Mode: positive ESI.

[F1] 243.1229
225.112:11[C12H17O4+ (H2O lost)] 207.102:19[C12H15O3+ (2 H2O lost)] 191.107:14 189.091:18[C12H13O2+ (3 H2O lost)] 180.110:14 179.107:100[C11H15O2+ (CH2O2 + H2O lost)] 165.091:56[C10H13O2+ (C2H6O3 lost)] 163.112:16[C11H15O+ (CH4O4 lost)] 161.096:37[C11H13O+ (CH6O4 lost)] 137.096:22[C9H13O+] 133.102:19[C10H13+] 121.101:50[C9H13+] 119.086:84[C9H11+] 86.097:18
Identity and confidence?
Precursor ion composition C12H19O5+; no structure assigned. Elutes at 2.7 min.

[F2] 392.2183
309.181:15[C16H25N2O4+ (C4H5NO lost)] 273.181:52[C13H25N2O4+] 233.130:9[C13H17N2O2+] 231.170:16[C11H23N2O3+] 229.155:27[C11H21N2O3+] 150.027:12 149.023:67[C8H5O3+] 136.076:26[C8H10NO+] 128.107:100[C7H14NO+] 120.081:22[C8H10N+] 86.097:52[C5H12N+] 72.081:15[C4H10N+] 71.086:8[C5H11+] 70.065:39[C4H8N+]
What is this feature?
Likely formula C20H29N3O5 ([M+H]+, ion C20H30N3O5+). (p = 0.93). Elutes at 2.5 min.

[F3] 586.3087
229.119:10[C10H17N2O4+] 227.103:15[C10H15N2O4+] 199.108:20[C9H15N2O3+] 183.149:15[C10H19N2O+] 136.076:11[C8H10NO+] 129.102:11[C6H13N2O+] 120.081:10[C8H10N+] 118.086:9[C5H12NO2+] 102.055:9[C4H8NO2+] 86.097:40[C5H12N+] 84.081:12[C5H10N+] 84.045:10[C4H6NO+] 72.081:17[C4H10N+] 70.065:100[C4H8N+]
What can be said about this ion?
Likely formula C26H43N5O10 ([M+H]+, ion C26H44N5O10+). (p = 0.98). Elutes at 2.5 min.
Structure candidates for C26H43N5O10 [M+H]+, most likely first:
  CC(C)CC(N)C(=O)N1CCCC1C(=O)NC(CCC(=O)O)C(=O)NC(CCC(=O)O)C(=O)NC(C(=O)O)C(C)C 0.07
  CCC(C)C(N)C(=O)N1CCCC1C(=O)NC(CCC(=O)O)C(=O)NC(CCC(=O)O)C(=O)NC(C(=O)O)C(C)C (in silico) 0.03
  other 0.90

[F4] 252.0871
239.103:28 236.038:43 207.085:14 206.082:100[C11H12NO3+ (CH2O2 lost)] 188.071:34[C11H10NO2+ (CH2O2 + H2O lost)] 182.082:17[C9H12NO3+ (C3H2O2 lost)] 165.055:14[C9H9O3+ (C3H5NO2 lost)] 164.107:8[C10H14NO+ (C2O4 lost)] 146.060:19[C9H8NO+] 136.076:30[C8H10NO+] 121.085:8 120.081:95[C8H10N+] 86.097:8 84.081:8[C5H10N+]
What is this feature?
Likely formula C12H13NO5 ([M+H]+, ion C12H14NO5+). Class: Carboxylic acids and derivatives. (p = 0.92). Elutes at 2.6 min.
Structure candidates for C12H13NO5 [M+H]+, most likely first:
  n-carboxyacetyl-d-phenylalanine, O=C(O)CC(=O)NC(Cc1ccccc1)C(=O)O 0.15
  other 0.85

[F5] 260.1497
243.123:24[C12H19O5+ (NH3 lost)] 227.128:19 225.112:52[C12H17O4+ (H2O + NH3 lost)] 207.102:31[C12H15O3+ (2 H2O + NH3 lost)] 191.107:11 189.091:17[C12H13O2+ (H9NO3 lost)] 181.122:11[C11H17O2+ (CH5NO3 lost)] 180.110:14 179.107:100[C11H15O2+ (CH7NO3 lost)] 165.091:52[C10H13O2+ (C2H9NO3 lost)] 161.096:26[C11H13O+ (CH9NO4 lost)] 137.096:11[C9H13O+] 121.101:35[C9H13+] 119.086:37[C9H11+]
Identity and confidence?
Likely formula C12H18O5 ([M+NH4]+, ion C12H22NO5+). (p = 0.99). Elutes at 2.7 min.

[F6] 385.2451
229.155:47[C11H21N2O3+] 215.139:61[C10H19N2O3+] 211.181:9[C12H23N2O+] 177.102:19[C10H13N2O+] 143.118:10[C7H15N2O+] 136.076:8[C8H10NO+] 129.103:15[C6H13N2O+] 120.081:27[C8H10N+] 112.112:8[C7H14N+] 98.097:12[C6H12N+] 86.097:39[C5H12N+] 84.081:8[C5H10N+] 72.081:15[C4H10N+] 70.065:100[C4H8N+]
Annotation?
Likely formula C18H32N4O5 ([M+H]+, ion C18H33N4O5+). (p = 0.97). Elutes at 2.5 min.

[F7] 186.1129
186.113:34[precursor] 170.118:4 138.092:5[C8H12NO+ (CH4O2 lost)] 127.095:8 126.092:100[C7H12NO+ (C2H4O2 lost)] 109.065:4[C7H9O+ (C2H7NO2 lost)] 83.086:13[C6H11+] 55.055:5[C4H7+]
Best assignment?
The ion is C9H16NO3+. (p = 0.99). Elutes at 2.6 min.

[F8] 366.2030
351.134:24 267.134:27[C13H19N2O4+ (C5H9NO lost)] 207.113:56[C11H15N2O2+] 201.124:62[C9H17N2O3+] 173.129:100[C8H17N2O2+] 166.087:36[C9H12NO2+] 159.092:38[C10H11N2+] 136.076:90[C8H10NO+] 128.107:32[C7H14NO+] 124.076:25[C7H10NO+] 120.081:32[C8H10N+] 86.097:42[C5H12N+] 74.060:26[C3H8NO+] 72.081:74[C4H10N+]
What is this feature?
Likely formula C18H27N3O5 ([M+H]+, ion C18H28N3O5+). Class: Polypeptides. (p = 0.99). Elutes at 2.5 min.
Structure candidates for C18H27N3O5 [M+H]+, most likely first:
  Val-Thr-Phe, CC(C)C(N)C(=O)NC(C(=O)NC(Cc1ccccc1)C(=O)O)C(C)O 0.48
  Thr-Val-Phe, CC(C)C(NC(=O)C(N)C(C)O)C(=O)NC(Cc1ccccc1)C(=O)O 0.04
  other 0.48

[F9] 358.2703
245.186:5[C12H25N2O3+] 245.090:4 227.175:9[C12H23N2O2+] 227.139:7[C11H19N2O3+] 211.106:5 200.184:4 200.148:7 199.181:37[C11H23N2O+] 199.145:52[C10H19N2O2+] 112.112:16[C7H14N+] 87.100:5 86.097:100[C5H12N+] 86.060:4[C4H8NO+] 70.065:4
What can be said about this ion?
Likely formula C18H35N3O4 ([M+H]+, ion C18H36N3O4+). (p = 0.99). Elutes at 2.8 min.
Structure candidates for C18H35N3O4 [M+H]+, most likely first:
  Leu-leu-leu, CC(C)CC(N)C(=O)NC(CC(C)C)C(=O)NC(CC(C)C)C(=O)O 0.13
  other 0.87

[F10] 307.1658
289.155:6[C16H21N2O3+ (H2O lost)] 182.082:22[C9H12NO3+] 170.081:4[C8H12NO3+] 166.087:4[C9H12NO2+] 165.074:14 164.071:100[C9H10NO2+] 152.071:18[C8H10NO2+] 138.092:34[C8H12NO+] 136.076:13[C8H10NO+] 126.092:5[C7H12NO+] 124.076:10[C7H10NO+] 86.097:6[C5H12N+] 81.070:5[C6H9+] 70.065:3
Best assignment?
The ion is C16H23N2O4+. (p = 0.99). Elutes at 2.8 min.

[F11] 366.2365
366.236:100[precursor] 253.152:36[C11H22N2NaO3+] 253.119:13 235.108:8 207.113:40 201.124:14[C9H17N2O3+] 182.082:13[C9H12NO3+] 173.129:22[C8H17N2O2+] 166.086:14[C9H12NO2+] 164.071:7[C9H10NO2+] 154.084:15[C6H13NNaO2+] 120.081:24[C8H10N+] 86.097:54[C5H12N+] 70.065:8[C4H8N+]
Which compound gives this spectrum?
Likely formula C17H33N3O4 ([M+Na]+, ion C17H33N3NaO4+). (p = 0.92). Elutes at 2.7 min.

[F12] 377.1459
377.146:88[precursor] 244.092:13 243.088:100[C12H11N4O2+] 216.077:7[C11H10N3O2+] 186.124:8 172.087:10[C10H10N3+] 99.044:9[C5H7O2+] 86.097:7 81.034:6[C5H5O+] 72.081:7 71.049:5[C4H7O+] 70.065:5 69.034:16[C4H5O+] 57.034:8[C3H5O+]
What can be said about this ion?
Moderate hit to Riboflavin, n1c2n(CC(O)C(O)C(O)CO)c3cc(C)c(C)cc3nc-2c(O)nc1=O; C17H20N4O6 as [M+H]+. The formula is firmer than the structure. Belongs to Pteridines and derivatives. Elutes at 2.4 min.

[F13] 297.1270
297.127:4[precursor] 249.123:6[C13H17N2O3+ (CH4S lost)] 166.086:15[C9H12NO2+ (*NC(Cc1ccccc1)C(=O)O)] 120.081:14[C8H10N+ phenylalanine immonium] 105.056:4 104.053:100[C4H10NS+ (*C(N)CCSC)] 86.097:5[C5H12N+] 84.081:3[C5H10N+] 74.060:4[C3H8NO+] 70.065:4[C4H8N+] 61.011:9[C2H5S+] 56.050:39[C3H6N+]
Annotation?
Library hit: H-Met-Phe-OH; C14H20N2O3S; [M+H]+; CSCCC(N)C(=O)NC(Cc1ccccc1)C(=O)O. (Organic acids and derivatives / Carboxylic acids and derivatives). Elutes at 2.4 min.

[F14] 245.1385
227.128:16[C12H19O4+ (H2O lost)] 209.118:9[C12H17O3+ (2 H2O lost)] 191.107:26[C12H15O2+ (3 H2O lost)] 181.123:18[C11H17O2+ (CH2O2 + H2O lost)] 163.112:21[C11H15O+ (CH6O4 lost)] 152.071:5 149.096:5[C10H13O+ (C2H8O4 lost)] 145.102:4 135.117:4 122.105:11 121.101:100[C9H13+] 119.086:6[C9H11+] 86.097:15 72.081:4
What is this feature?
Ion C12H21O5+; neutral C12H20O5, RDBE 3; structure open. Elutes at 2.6 min.

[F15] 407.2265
407.227:14[precursor] 308.158:5[C13H23N3NaO4+ (C5H9NO lost)] 294.143:5[C12H21N3NaO4+] 227.175:12[C12H23N2O2+] 199.181:42[C11H23N2O+] 199.145:10[C10H19N2O2+] 136.076:6[C8H10NO+] 129.103:8[C6H13N2O+] 120.081:5[C8H10N+] 87.100:4 86.097:100[C5H12N+] 84.081:7[C5H10N+] 72.081:9[C4H10N+] 70.065:7[C4H8N+]
What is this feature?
Likely formula C18H32N4O5 ([M+Na]+, ion C18H32N4NaO5+). Class: Polypeptides. Another ion of the same compound would help confirm this. (p = 0.92). Elutes at 2.5 min.

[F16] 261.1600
261.160:3[precursor] 203.090:16 202.087:100[C12H12NO2+ (C3H9N lost)] 170.060:5 161.079:9 160.076:76[C10H10NO+] 102.037:3 86.097:8[C5H12N+] 84.081:5[C5H10N+] 60.081:38[C3H10N+]
What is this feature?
The ion is C15H21N2O2+. Class: Carboxylic acids and derivatives. (p = 1.00). Elutes at 2.5 min.

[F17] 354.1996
354.200:100[precursor] 242.119:9 241.116:80[C9H18N2NaO4+] 211.106:10[C8H16N2NaO3+] 177.103:8[C10H13N2O+] 132.102:7[C6H14NO2+] 129.102:8[C6H13N2O+] 128.032:13[C3H7NNaO3+] 120.081:24[C8H10N+] 113.071:8[C5H9N2O+] 86.097:29[C5H12N+] 84.081:12[C5H10N+] 72.081:10[C4H10N+] 70.065:21[C4H8N+]
Identity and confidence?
Likely formula C15H29N3O5 ([M+Na]+, ion C15H29N3NaO5+). (p = 0.91). Elutes at 2.6 min.

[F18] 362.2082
362.208:7[precursor] 264.143:7 263.139:41[C14H19N2O3+ (C5H9NO lost)] 219.149:10[C13H19N2O+] 215.139:14[C10H19N2O3+] 197.129:9[C10H17N2O2+] 169.134:17[C9H17N2O+] 157.134:7[C8H17N2O+] 129.103:6[C6H13N2O+] 120.081:33[C8H10N+] 116.071:5[C5H10NO2+] 86.097:19[C5H12N+] 72.081:26[C4H10N+] 70.065:100[C4H8N+]
What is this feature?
Likely formula C19H27N3O4 ([M+H]+, ion C19H28N3O4+). (p = 0.79). Elutes at 2.5 min.
Structure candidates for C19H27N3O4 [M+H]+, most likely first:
  Pro-Phe-Val, CC(C)C(NC(=O)C(Cc1ccccc1)NC(=O)C1CCCN1)C(=O)O 0.09
  Phe-Pro-Val, CC(C)C(NC(=O)C1CCCN1C(=O)C(N)Cc1ccccc1)C(=O)O 0.03
  other 0.88

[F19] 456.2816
230.158:7 229.155:100[C11H21N2O3+] 228.134:8[C10H18N3O3+] 213.087:8[C9H13N2O4+] 200.140:25[C9H18N3O2+] 183.113:5[C9H15N2O2+] 155.118:7[C8H15N2O+] 136.076:11[C8H10NO+] 129.103:5[C6H13N2O+] 120.081:9[C8H10N+] 86.097:51[C5H12N+] 84.081:9[C5H10N+] 72.081:10[C4H10N+] 70.065:81[C4H8N+]
Identity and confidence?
The ion is C21H38N5O6+. (p = 0.99). Elutes at 2.7 min.

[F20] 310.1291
256.097:22[C15H14NO3+ (3 H2O lost)] 229.106:14 228.102:79[C14H14NO2+ (CH6O4 lost)] 204.102:10[C12H14NO2+] 166.087:50[C9H12NO2+] 127.039:13[C6H7O3+] 120.081:100[C8H10N+] 116.071:7[C5H10NO2+] 109.029:21[C6H5O2+] 103.039:15[C4H7O3+] 99.044:12[C5H7O2+] 86.097:17[C5H12N+] 85.029:12[C4H5O2+] 70.065:17[C4H8N+]
What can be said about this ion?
Likely formula C15H19NO6 ([M+H]+, ion C15H20NO6+). Class: Carboxylic acids and derivatives. (p = 0.98). Elutes at 2.8 min.
Structure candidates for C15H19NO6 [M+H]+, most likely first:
  CC(O)(CC(=O)O)CC(=O)NC(Cc1ccccc1)C(=O)O (in silico) 0.20
  other 0.80

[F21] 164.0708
164.071:27[precursor] 147.081:6 147.044:8[C9H7O2+ (NH3 lost)] 139.983:9 137.096:10 137.079:9 136.076:100[C8H10NO+ (CO lost)] 123.081:5 120.081:24[C8H10N+ (CO2 lost)] 119.086:31 91.054:11[C7H7+ (C2H3NO2 lost)] 89.060:17 57.070:18 55.055:8[C4H7+]
Best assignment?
The ion is C9H10NO2+. (p = 1.00). Elutes at 2.7 min.
Structure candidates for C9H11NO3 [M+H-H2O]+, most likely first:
  Tyrosine, NC(Cc1ccc(O)cc1)C(=O)O 0.15
  other 0.85

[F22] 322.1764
211.106:11 177.103:3 167.090:4 166.086:35[C9H12NO2+] 157.097:20[C7H13N2O2+] 130.106:7 129.103:100[C6H13N2O+] 125.079:4 124.076:75[C7H10NO+] 121.084:4 120.081:50[C8H10N+] 86.097:7[C5H12N+] 72.081:32[C4H10N+] 70.065:6[C4H8N+]
What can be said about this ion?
Likely formula C16H23N3O4 ([M+H]+, ion C16H24N3O4+). (p = 0.99). Elutes at 2.5 min.

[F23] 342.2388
342.238:13[precursor] 230.158:12 229.155:100[C11H21N2O3+] 227.175:11 227.139:5 211.144:12[C11H19N2O2+] 199.181:31 199.145:20 183.150:13[C10H19N2O+] 116.071:6[C5H10NO2+] 112.112:6 86.097:83[C5H12N+] 84.081:7[C5H10N+] 70.065:86[C4H8N+]
Identity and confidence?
[M+H]+ of C17H31N3O4. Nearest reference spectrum diprotin A, CCC(C)C(N)C(=O)N1CCCC1C(=O)NC(C(=O)O)C(C)CC; the fit is partial, so an isomer is as likely. Belongs to Organic acids and derivatives > Carboxylic acids and derivatives. Elutes at 2.5 min.

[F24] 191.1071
191.107:25[precursor] 164.115:10 163.112:100[C11H15O+ (CO lost)] 149.096:22[C10H13O+ (C2H2O lost)] 146.060:21 145.101:26[C11H13+ (CH2O2 lost)] 135.117:38[C10H15+ (C2O2 lost)] 133.102:11[C10H13+ (C2H2O2 lost)] 131.086:33[C10H11+ (C2H4O2 lost)] 128.020:13 119.086:17[C9H11+ (C3H4O2 lost)] 107.086:15[C8H11+ (C4H4O2 lost)] 93.070:14[C7H9+ (C5H6O2 lost)] 79.054:11[C6H7+]
Identity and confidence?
The ion is C12H15O2+. (p = 0.99). Elutes at 2.6 min.

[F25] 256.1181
256.118:67[precursor] 238.107:20[C12H16NO4+ (H2O lost)] 210.113:67[C11H16NO3+ (CH2O2 lost)] 198.113:100[C10H16NO3+ (C2H2O2 lost)] 164.107:18[C10H14NO+ (C2H4O4 lost)] 158.118:27[C8H16NO2+ (C4H2O3 lost)] 152.107:46[C9H14NO+] 144.102:70[C7H14NO2+] 134.097:71[C9H12N+] 112.112:15[C7H14N+] 98.097:16[C6H12N+] 86.097:49[C5H12N+] 85.065:15[C5H9O+] 70.065:19[C4H8N+]
Which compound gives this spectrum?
Likely formula C12H17NO5 ([M+H]+, ion C12H18NO5+). (p = 0.91). Elutes at 2.6 min.

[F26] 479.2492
279.134:19[C14H19N2O4+] 230.158:8 229.155:48[C11H21N2O3+] 223.108:8[C11H15N2O3+] 173.129:8[C8H17N2O2+] 136.076:30[C8H10NO+] 132.102:12[C6H14NO2+] 129.102:15[C6H13N2O+] 120.081:44[C8H10N+] 110.071:12[C5H8N3+] 86.097:89[C5H12N+] 84.081:22[C5H10N+] 72.081:42[C4H10N+] 70.065:100[C4H8N+]
Best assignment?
Likely formula C23H34N4O7 ([M+H]+, ion C23H35N4O7+). (p = 0.97). Elutes at 2.6 min.
Structure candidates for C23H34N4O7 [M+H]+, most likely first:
  CCC(C)C(NC(=O)C1CCCN1C(=O)C(Cc1ccc(O)cc1)NC(=O)C(N)CO)C(=O)O (in silico) 0.08
  CC(C)CC(NC(=O)C1CCCN1C(=O)C(Cc1ccc(O)cc1)NC(=O)C(N)CO)C(=O)O (in silico) 0.03
  other 0.89

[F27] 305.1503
287.139:4 188.071:6[C11H10NO2+] 182.082:24[C9H12NO3+] 170.081:3 165.074:13 164.071:100[C9H10NO2+] 152.071:13[C8H10NO2+] 136.076:29[C8H10NO+] 124.076:3 120.081:4 86.097:7[C5H12N+] 72.081:5[C4H10N+] 70.065:5[C4H8N+]
Annotation?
The ion is C16H21N2O4+. Class: Pyridines and derivatives. (p = 1.00). Elutes at 2.8 min.

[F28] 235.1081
235.108:100[precursor] 218.101:8 217.097:57[C12H13N2O2+ (H2O lost)] 192.085:4 191.082:36[C10H11N2O2+ (C2H4O lost)] 189.103:8[C11H13N2O+ (CH2O2 lost)] 161.107:2[C10H13N2+ (C2H2O3 lost)] 147.092:7[C9H11N2+ (C3H4O3 lost)] 113.060:28[C6H9O2+]
What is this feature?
The ion is C12H15N2O3+. (p = 1.00). Elutes at 2.8 min.

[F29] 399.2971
399.297:29[precursor] 302.150:19 229.155:48[C11H21N2O3+] 170.060:9[C11H8NO+] 155.118:39[C8H15N2O+] 143.118:14[C7H15N2O+] 132.102:10[C6H14NO2+] 127.123:24[C7H15N2+] 112.112:20[C7H14N+] 110.097:23[C7H12N+] 86.097:100[C5H12N+] 84.081:21[C5H10N+] 72.081:18[C4H10N+] 70.065:92[C4H8N+]
Identity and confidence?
Tentative composition C20H39N4O4+. (p = 0.70). Elutes at 2.7 min.

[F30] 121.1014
121.101:100[precursor] 105.070:9[C8H9+ (CH4 lost)] 105.034:4 100.024:4 95.049:7 94.073:6 93.070:77[C7H9+ (C2H4 lost)] 88.023:36 80.058:6 79.054:76[C6H7+ (C3H6 lost)] 79.018:58 70.013:14 67.055:26[C5H7+ (C4H6 lost)] 56.965:11
Best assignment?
The ion is C9H13+. Possibly formed in the source. (p = 0.93). Elutes at 2.6 min.

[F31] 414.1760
361.128:32[C19H21O7+ (2 H2O + NH3 lost)] 333.133:17[C18H21O6+ (CH7NO3 lost)] 295.163:39 268.127:14 229.155:26 213.160:15 203.139:14 202.108:17[C9H16NO4+] 185.165:16 120.081:19 86.097:100 84.081:18 72.081:29 70.065:57
Best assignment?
The ion is C19H28NO9+. (p = 0.93). Elutes at 2.5 min.

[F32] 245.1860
211.133:5 193.123:5 169.086:7 154.074:6 132.102:4[C6H14NO2+] 124.087:11 121.101:9[C9H13+] 120.081:28[C8H10N+] 109.065:8[C7H9O+] 101.060:5[C5H9O2+] 98.060:6[C5H8NO+] 87.100:5 86.097:100[C5H12N+] 70.065:25[C4H8N+]
Which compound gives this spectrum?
Likely formula C12H24N2O3 ([M+H]+, ion C12H25N2O3+). Class: Carboxylic acids and derivatives. (p = 0.95). Elutes at 2.8 min.
Structure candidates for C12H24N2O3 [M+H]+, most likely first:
  Isoleucylisoleucine, CCC(C)C(N)C(=O)NC(C(=O)O)C(C)CC 0.08
  H-Leu-Ile-OH, CCC(C)C(NC(=O)C(N)CC(C)C)C(=O)O 0.06
  Leucylleucine, CC(C)CC(N)C(=O)NC(CC(C)C)C(=O)O 0.05
  H-Ile-Leu-OH, CCC(C)C(N)C(=O)NC(CC(C)C)C(=O)O 0.04
  other 0.77

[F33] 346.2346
215.139:17[C10H19N2O3+] 188.148:12 187.145:100[C9H19N2O2+] 143.118:27[C7H15N2O+] 142.123:8[C8H16NO+] 132.102:8[C6H14NO2+] 129.102:11[C6H13N2O+] 120.081:19[C8H10N+] 101.071:16[C4H9N2O+] 86.097:60[C5H12N+] 84.081:12[C5H10N+] 74.060:14[C3H8NO+] 72.081:21[C4H10N+] 70.065:17[C4H8N+]
Annotation?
Likely formula C16H31N3O5 ([M+H]+, ion C16H32N3O5+). (p = 0.93). Elutes at 2.4 min.
Structure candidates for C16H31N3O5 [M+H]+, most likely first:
  Thr-Ile-Leu, CCC(C)C(NC(=O)C(N)C(C)O)C(=O)NC(CC(C)C)C(=O)O 0.10
  Thr-Ile-Ile, CCC(C)C(NC(=O)C(NC(=O)C(N)C(C)O)C(C)CC)C(=O)O 0.08
  Thr-Leu-Ile, CCC(C)C(NC(=O)C(CC(C)C)NC(=O)C(N)C(C)O)C(=O)O 0.05
  Thr-Leu-Leu, CC(C)CC(NC(=O)C(CC(C)C)NC(=O)C(N)C(C)O)C(=O)O 0.04
  other 0.73
